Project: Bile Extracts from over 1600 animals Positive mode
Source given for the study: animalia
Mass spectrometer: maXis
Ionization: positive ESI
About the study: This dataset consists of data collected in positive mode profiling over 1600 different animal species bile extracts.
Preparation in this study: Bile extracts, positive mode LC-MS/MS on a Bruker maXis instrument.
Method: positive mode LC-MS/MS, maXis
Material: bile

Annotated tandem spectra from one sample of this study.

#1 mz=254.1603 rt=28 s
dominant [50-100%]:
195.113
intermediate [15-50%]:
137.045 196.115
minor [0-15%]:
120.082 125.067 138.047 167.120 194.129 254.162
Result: Likely formula C11H19N5O2 ([M+H]+, ion C11H20N5O2+). Class: Carboxylic acids and derivatives. (p = 0.95).
Ranked candidates for C11H19N5O2 [M+H]+: Verpacamide A, NC(N)=NCCCC1NC(=O)C2CCCN2C1=O: 0.51; not listed: 0.49
Annotated peaks: 254.162 C11H20N5O2+ (precursor); 195.113 C10H15N2O2+; 194.129 C10H16N3O+; 137.045 C5H5N4O+

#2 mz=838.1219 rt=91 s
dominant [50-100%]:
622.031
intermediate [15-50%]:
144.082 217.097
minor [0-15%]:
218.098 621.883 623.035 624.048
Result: Not annotated.

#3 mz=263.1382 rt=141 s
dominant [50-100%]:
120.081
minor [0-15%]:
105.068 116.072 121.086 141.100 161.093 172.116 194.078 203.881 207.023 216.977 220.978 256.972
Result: Likely formula C14H18N2O3 ([M+H]+, ion C14H19N2O3+). (p = 0.91).
Annotated peaks: 161.093 C6H13N2O3+; 141.100 C7H13N2O+; 120.081 C8H10N+; 105.068 C8H9+

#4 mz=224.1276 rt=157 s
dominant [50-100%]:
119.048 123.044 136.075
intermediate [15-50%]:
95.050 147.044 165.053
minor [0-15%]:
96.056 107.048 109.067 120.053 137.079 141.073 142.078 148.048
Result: Ion formula C12H18NO3+; adduct and structure open. Class: Carboxylic acids and derivatives. (p = 1.00).
Annotated peaks: 165.053 C9H9O3+; 147.044 C9H7O2+; 136.075 C8H10NO+; 123.044 C7H7O2+; 119.048 C8H7O+; 107.048 C7H7O+; 95.050 C6H7O+

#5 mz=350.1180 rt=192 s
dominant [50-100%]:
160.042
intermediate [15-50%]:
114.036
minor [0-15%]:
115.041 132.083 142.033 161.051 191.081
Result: Likely formula C16H19N3O4S ([M+H]+, ion C16H20N3O4S+). (p = 0.92).
Ranked candidates for C16H19N3O4S [M+H]+: Ampicillin, CC1(C)SC2C(NC(=O)C(N)c3ccccc3)C(=O)N2C1C(=O)O: 0.30; CC1(C)SC(C2NC(=O)C(c3ccccc3)NC2=O)NC1C(=O)O: 0.13; not listed: 0.57
Annotated peaks: 191.081 C10H11N2O2+; 160.042 C6H10NO2S+; 132.083 C6H14NS+; 114.036 C5H8NS+
